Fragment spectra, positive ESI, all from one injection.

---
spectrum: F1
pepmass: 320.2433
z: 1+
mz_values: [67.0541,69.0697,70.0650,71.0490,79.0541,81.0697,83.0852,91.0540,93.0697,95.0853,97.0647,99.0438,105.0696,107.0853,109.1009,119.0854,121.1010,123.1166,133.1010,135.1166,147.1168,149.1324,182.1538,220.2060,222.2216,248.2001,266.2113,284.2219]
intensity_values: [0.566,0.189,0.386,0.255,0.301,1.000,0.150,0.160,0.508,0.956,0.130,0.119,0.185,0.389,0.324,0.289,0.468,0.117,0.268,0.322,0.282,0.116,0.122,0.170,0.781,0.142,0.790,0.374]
annotation: ["C5H7+","C5H9+","C4H8N+","C4H7O+","C6H7+","C6H9+","C6H11+","C7H7+","C7H9+","C7H11+","C6H9O+","C5H7O2+","C8H9+","C8H11+","C8H13+","C9H11+","C9H13+","C9H15+","C10H13+","C10H15+","C11H15+","C11H17+",null,"C15H26N+","C15H28N+","C16H26NO+","C16H28NO2+","C16H30NO3+"]
Result: Ion formula C16H34NO5+; adduct and structure open. RT 234 s.

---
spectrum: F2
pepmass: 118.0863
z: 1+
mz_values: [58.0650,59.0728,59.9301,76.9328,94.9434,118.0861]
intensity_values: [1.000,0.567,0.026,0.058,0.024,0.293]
annotation: ["C3H8N+",null,null,null,null,"C5H12NO2+ precursor"]
Result: Ion formula C5H12NO2+; adduct and structure open. Likely class: Carboxylic acids and derivatives. RT 94 s.

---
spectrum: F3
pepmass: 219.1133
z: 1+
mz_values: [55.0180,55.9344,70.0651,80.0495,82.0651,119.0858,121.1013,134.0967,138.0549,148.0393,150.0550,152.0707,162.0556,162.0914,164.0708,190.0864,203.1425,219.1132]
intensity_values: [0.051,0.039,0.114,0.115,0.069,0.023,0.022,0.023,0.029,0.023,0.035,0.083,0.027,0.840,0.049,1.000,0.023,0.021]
annotation: ["C3H3O+",null,"C4H8N+","C5H6N+","C5H8N+",null,null,null,null,null,null,"C8H10NO2+",null,"C10H12NO+","C9H10NO2+","C11H12NO2+",null,"C12H15N2O2+ precursor"]
Result: Ion C12H15N2O2+, likely [M+H]+ of C12H14N2O2; structure open. RT 74 s.

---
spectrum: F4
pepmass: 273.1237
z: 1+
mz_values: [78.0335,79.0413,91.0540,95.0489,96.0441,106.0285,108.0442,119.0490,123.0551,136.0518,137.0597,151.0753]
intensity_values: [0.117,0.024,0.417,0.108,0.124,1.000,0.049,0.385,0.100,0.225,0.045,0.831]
annotation: ["C5H4N+",null,"C7H7+","C6H7O+","C5H6NO+","C6H4NO+","C6H6NO+","C8H7O+","C6H7N2O+","C8H8O2+•","C8H9O2+","C9H11O2+"]
Result: Ion formula C15H17N2O3+; adduct and structure open. RT 206 s.

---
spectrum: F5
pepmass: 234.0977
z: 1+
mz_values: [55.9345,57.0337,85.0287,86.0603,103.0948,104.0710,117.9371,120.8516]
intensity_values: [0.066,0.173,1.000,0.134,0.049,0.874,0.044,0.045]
annotation: [null,"C3H5O+","C4H5O2+","C4H8NO+",null,"C4H10NO2+",null,null]
Result: Ion formula C9H16NO6+; adduct and structure open. RT 89 s.

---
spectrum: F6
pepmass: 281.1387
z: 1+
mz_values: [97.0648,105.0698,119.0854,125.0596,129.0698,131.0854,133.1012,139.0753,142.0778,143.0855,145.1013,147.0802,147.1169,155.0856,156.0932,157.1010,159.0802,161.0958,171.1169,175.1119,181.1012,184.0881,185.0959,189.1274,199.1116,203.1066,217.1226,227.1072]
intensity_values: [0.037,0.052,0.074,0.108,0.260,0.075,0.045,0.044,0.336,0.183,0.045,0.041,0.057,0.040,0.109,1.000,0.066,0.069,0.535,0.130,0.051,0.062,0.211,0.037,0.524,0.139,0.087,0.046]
annotation: [null,"C8H9+","C9H11+","C7H9O2+","C10H9+","C10H11+","C10H13+","C8H11O2+","C11H10+•","C11H11+","C11H13+","C10H11O+","C11H15+",null,"C12H12+•","C12H13+","C11H11O+","C11H13O+","C13H15+","C12H15O+","C14H13+",null,"C13H13O+",null,"C14H15O+","C13H15O2+","C14H17O2+","C15H15O2+"]
Result: Ion formula C15H21O5+; adduct and structure open. Likely class: Prenol lipids. RT 200 s.

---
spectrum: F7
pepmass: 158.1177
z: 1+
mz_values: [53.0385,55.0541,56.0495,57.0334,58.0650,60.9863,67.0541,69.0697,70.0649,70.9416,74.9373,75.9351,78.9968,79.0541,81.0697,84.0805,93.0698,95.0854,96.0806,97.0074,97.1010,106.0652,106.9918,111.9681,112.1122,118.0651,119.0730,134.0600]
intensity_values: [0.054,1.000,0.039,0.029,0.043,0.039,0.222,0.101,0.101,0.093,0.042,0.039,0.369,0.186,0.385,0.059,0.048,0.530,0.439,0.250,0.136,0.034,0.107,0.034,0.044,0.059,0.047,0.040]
annotation: ["C4H5+","C4H7+",null,null,"C3H8N+",null,"C5H7+","C5H9+","C4H8N+",null,null,null,null,"C6H7+","C6H9+","C5H10N+","C7H9+","C7H11+","C6H10N+",null,"C7H13+",null,null,null,"C7H14N+",null,null,null]
Result: Ion formula C8H16NO2+; adduct and structure open. RT 73 s.

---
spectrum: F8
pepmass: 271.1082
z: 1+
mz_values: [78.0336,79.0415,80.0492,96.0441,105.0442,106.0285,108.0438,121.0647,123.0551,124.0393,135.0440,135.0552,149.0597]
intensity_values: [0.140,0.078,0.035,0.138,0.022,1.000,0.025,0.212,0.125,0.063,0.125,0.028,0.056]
annotation: ["C5H4N+",null,null,"C5H6NO+",null,"C6H4NO+",null,"C8H9O+","C6H7N2O+","C6H6NO2+","C8H7O2+",null,"C9H9O2+"]
Result: Ion C15H15N2O3+, likely [M+H]+ of C15H14N2O3; structure open. RT 188 s.
Possible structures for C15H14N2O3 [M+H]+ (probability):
  N-[2-(4-methoxyphenyl)-2-oxoethyl]pyridine-3-carboxamide, COc1ccc(C(=O)CNC(=O)c2cccnc2)cc1 (12%)
  N-[2-(3-methoxyphenyl)-2-oxoethyl]pyridine-3-carboxamide, COc1cccc(C(=O)CNC(=O)c2cccnc2)c1 (5%)
  other (83%)

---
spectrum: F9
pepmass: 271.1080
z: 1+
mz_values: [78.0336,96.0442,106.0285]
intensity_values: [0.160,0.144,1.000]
annotation: ["C5H4N+","C5H6NO+","C6H4NO+"]
Result: Ion C15H15N2O3+, likely [M+H]+ of C15H14N2O3; structure open. RT 157 s.
Possible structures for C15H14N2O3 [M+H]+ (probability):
  N-[2-(4-methoxyphenyl)-2-oxoethyl]pyridine-3-carboxamide, COc1ccc(C(=O)CNC(=O)c2cccnc2)cc1 (26%)
  ethyl 4-(pyridine-3-carbonylamino)benzoate, CCOC(=O)c1ccc(NC(=O)c2cccnc2)cc1 (10%)
  O=C(Nc1ccc2c(c1)OCCCO2)c1cccnc1 (4%)
  other (60%)

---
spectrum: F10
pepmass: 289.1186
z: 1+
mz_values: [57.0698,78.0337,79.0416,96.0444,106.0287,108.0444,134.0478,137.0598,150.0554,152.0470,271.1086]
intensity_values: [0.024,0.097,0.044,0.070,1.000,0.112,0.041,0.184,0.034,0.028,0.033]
annotation: [null,"C5H4N+",null,"C5H6NO+","C6H4NO+","C6H6NO+",null,"C8H9O2+",null,null,null]
Result: Ion formula C15H17N2O4+; adduct and structure open. Likely class: Phenols. RT 158 s.

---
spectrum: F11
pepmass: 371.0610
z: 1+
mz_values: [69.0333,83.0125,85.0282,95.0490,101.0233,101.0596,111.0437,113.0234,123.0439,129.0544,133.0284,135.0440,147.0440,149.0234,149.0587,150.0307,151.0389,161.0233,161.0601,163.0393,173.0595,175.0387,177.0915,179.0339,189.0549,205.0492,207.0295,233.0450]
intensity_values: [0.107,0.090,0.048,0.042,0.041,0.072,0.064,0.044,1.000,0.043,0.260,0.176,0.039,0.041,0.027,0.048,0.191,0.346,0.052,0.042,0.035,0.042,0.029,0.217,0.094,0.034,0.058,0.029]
annotation: ["C4H5O+","C4H3O2+","C4H5O2+","C6H7O+","C4H5O3+","C5H9O2+","C6H7O2+","C5H5O3+","C7H7O2+","C6H9O3+","C8H5O2+","C8H7O2+",null,"C8H5O3+",null,null,"C8H7O3+","C9H5O3+","C10H9O2+","C9H7O3+",null,"C10H7O3+",null,"C9H7O4+","C11H9O3+",null,null,null]
Result: Ion formula C15H15O11+; adduct and structure open. RT 90 s.

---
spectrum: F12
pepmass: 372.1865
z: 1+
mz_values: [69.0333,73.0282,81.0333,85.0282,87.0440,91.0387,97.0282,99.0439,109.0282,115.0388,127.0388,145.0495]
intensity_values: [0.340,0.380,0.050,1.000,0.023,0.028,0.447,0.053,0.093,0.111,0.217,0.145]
annotation: ["C4H5O+","C3H5O2+","C5H5O+","C4H5O2+",null,null,"C5H5O2+","C5H7O2+","C6H5O2+","C5H7O3+","C6H7O3+","C6H9O4+"]
Result: Ion C14H30NO10+, likely [M+NH4]+ of C14H26O10; structure open. Likely class: Organooxygen compounds. RT 137 s.
Possible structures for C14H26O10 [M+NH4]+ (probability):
  CCCOC1OC(COC2OCC(O)C(O)C2O)C(O)C(O)C1O (24%)
  CC(C)OC1OC(COC2OCC(O)C(O)C2O)C(O)C(O)C1O (4%)
  other (72%)

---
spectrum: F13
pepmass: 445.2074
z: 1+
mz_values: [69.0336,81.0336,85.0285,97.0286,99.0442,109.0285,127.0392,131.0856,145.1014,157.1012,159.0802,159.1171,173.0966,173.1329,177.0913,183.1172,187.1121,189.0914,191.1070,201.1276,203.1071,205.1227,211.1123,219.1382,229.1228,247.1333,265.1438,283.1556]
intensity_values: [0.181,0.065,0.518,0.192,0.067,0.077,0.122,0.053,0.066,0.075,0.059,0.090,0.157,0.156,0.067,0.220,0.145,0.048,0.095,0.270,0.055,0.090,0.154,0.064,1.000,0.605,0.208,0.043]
annotation: ["C4H5O+","C5H5O+","C4H5O2+","C5H5O2+","C5H7O2+","C6H5O2+","C6H7O3+","C10H11+","C11H13+","C12H13+","C11H11O+","C12H15+","C12H13O+","C13H17+","C11H13O2+","C14H15+","C13H15O+","C12H13O2+","C12H15O2+","C14H17O+","C13H15O2+","C13H17O2+","C15H15O+","C14H19O2+","C15H17O2+","C15H19O3+","C15H21O4+",null]
Result: Ion C21H33O10+, likely [M+H]+ of C21H32O10; structure open. RT 195 s.

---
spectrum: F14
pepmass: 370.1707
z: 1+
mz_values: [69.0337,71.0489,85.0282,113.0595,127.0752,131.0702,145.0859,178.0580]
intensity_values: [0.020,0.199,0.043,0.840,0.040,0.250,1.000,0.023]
annotation: [null,"C4H7O+","C4H5O2+","C6H9O2+",null,"C6H11O3+","C7H13O3+",null]
Result: Ion C14H28NO10+, likely [M+NH4]+ of C14H24O10; structure open. Likely class: Fatty Acyls. RT 204 s.

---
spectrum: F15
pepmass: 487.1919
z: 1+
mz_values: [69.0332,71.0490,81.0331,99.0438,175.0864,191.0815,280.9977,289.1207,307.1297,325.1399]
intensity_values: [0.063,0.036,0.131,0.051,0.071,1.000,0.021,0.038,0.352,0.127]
annotation: ["C4H5O+",null,"C5H5O+","C5H7O2+","C10H11N2O+","C10H11N2O2+",null,null,null,"C15H21N2O6+"]
Result: Ion formula C21H31N2O11+; adduct and structure open. RT 216 s.

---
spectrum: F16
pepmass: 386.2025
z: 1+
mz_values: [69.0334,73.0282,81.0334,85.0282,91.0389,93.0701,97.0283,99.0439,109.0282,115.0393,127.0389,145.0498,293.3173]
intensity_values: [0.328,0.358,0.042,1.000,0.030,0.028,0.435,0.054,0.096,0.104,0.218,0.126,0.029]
annotation: ["C4H5O+","C3H5O2+","C5H5O+","C4H5O2+",null,null,"C5H5O2+","C5H7O2+","C6H5O2+","C5H7O3+","C6H7O3+","C6H9O4+",null]
Result: Ion C15H32NO10+, likely [M+NH4]+ of C15H28O10; structure open. RT 189 s.

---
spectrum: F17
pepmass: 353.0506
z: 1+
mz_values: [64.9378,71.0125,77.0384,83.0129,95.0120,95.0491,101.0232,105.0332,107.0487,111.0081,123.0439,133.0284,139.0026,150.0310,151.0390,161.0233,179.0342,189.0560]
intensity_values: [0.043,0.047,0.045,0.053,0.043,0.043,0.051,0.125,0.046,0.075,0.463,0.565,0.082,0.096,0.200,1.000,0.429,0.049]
annotation: [null,"C3H3O2+","C6H5+","C4H3O2+","C5H3O2+","C6H7O+","C4H5O3+","C7H5O+","C7H7O+","C5H3O3+","C7H7O2+","C8H5O2+",null,null,"C8H7O3+","C9H5O3+","C9H7O4+",null]
Result: Ion C15H13O10+, likely [M+H]+ of C15H12O10; structure open. Likely class: Coumarins and derivatives. RT 152 s.

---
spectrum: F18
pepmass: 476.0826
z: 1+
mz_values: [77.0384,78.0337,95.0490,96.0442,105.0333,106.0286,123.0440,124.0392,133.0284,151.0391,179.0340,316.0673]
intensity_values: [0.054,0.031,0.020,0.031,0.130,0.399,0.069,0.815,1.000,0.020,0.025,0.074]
annotation: ["C6H5+",null,null,null,"C7H5O+",null,"C7H7O2+",null,"C8H5O2+",null,null,null]
Result: The ion is best explained as C21H18NO12+. RT 173 s.

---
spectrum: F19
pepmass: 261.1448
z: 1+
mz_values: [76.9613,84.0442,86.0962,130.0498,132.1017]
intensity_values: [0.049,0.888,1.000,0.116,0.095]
annotation: [null,"C4H6NO+","C5H12N+","C5H8NO3+","C6H14NO2+"]
Result: Ion C11H21N2O5+, likely [M+H]+ of C11H20N2O5; structure open. Likely class: Carboxylic acids and derivatives. RT 184 s.
Possible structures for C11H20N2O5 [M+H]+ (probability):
  gamma-Glutamylleucine, CC(C)CC(NC(=O)CCC(N)C(=O)O)C(=O)O (19%)
  gamma-Glu-Ile, CCC(C)C(NC(=O)CCC(N)C(=O)O)C(=O)O (11%)
  Glu-Leu, CC(C)CC(NC(=O)C(N)CCC(=O)O)C(=O)O (9%)
  other (61%)

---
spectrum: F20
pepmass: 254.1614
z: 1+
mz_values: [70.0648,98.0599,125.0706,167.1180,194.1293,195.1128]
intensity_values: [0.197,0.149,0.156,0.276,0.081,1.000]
annotation: ["C4H8N+","C5H8NO+","C6H9N2O+","C9H15N2O+","C10H16N3O+","C10H15N2O2+"]
Result: Ion C11H20N5O2+, likely [M+H]+ of C11H19N5O2; structure open. Likely class: Carboxylic acids and derivatives. RT 78 s.
Possible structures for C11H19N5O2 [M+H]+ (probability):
  Verpacamide A, NC(N)=NCCCC1NC(=O)C2CCCN2C1=O (51%)
  other (49%)

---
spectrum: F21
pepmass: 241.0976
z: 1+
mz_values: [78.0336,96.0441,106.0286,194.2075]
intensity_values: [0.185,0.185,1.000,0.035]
annotation: ["C5H4N+","C5H6NO+","C6H4NO+",null]
Result: Ion C14H13N2O2+, likely [M+H]+ of C14H12N2O2; structure open. RT 127 s.
Possible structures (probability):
  N-(4-acetylphenyl)pyridine-3-carboxamide, CC(=O)c1ccc(NC(=O)c2cccnc2)cc1 as [M+H]+ (6%)
  O=C(NCC(O)c1ccc(O)cc1)c1cccnc1 as [M+H-H2O]+ (in silico) (5%)
  other (89%)

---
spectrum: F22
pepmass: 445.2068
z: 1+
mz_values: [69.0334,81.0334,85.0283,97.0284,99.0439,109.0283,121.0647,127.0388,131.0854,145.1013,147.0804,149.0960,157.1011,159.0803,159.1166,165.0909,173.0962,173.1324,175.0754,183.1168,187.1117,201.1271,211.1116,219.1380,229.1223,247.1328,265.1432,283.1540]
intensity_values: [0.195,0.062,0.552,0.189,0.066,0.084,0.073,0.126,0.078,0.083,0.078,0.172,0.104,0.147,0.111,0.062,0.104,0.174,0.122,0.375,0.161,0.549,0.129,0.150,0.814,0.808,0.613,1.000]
annotation: ["C4H5O+","C5H5O+","C4H5O2+","C5H5O2+","C5H7O2+","C6H5O2+","C8H9O+","C6H7O3+","C10H11+","C11H13+","C10H11O+","C10H13O+","C12H13+","C11H11O+","C12H15+","C10H13O2+","C12H13O+","C13H17+","C11H11O2+","C14H15+","C13H15O+","C14H17O+","C15H15O+","C14H19O2+","C15H17O2+","C15H19O3+","C15H21O4+","C15H23O5+"]
Result: Ion C21H33O10+, likely [M+H]+ of C21H32O10; structure open. RT 223 s.

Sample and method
Organism: Piper
Instrument: Orbitrap ID-X
Study design: Twenty-seven Piper species were profiled by untargeted LC-HRMS to survey their chemistry, especially alkaloids. Leaf extracts were analysed in data-dependent acquisition mode. Each run is a different species.
Preparation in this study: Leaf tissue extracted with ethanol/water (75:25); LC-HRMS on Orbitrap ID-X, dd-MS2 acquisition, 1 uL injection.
Sample: extract: ethanol/water 75:25; method: LC-HRMS Orbitrap ID-X, dd-MS2, 1 uL injection; material: leaf
Project: Piper Plants LC-HRMS Screening
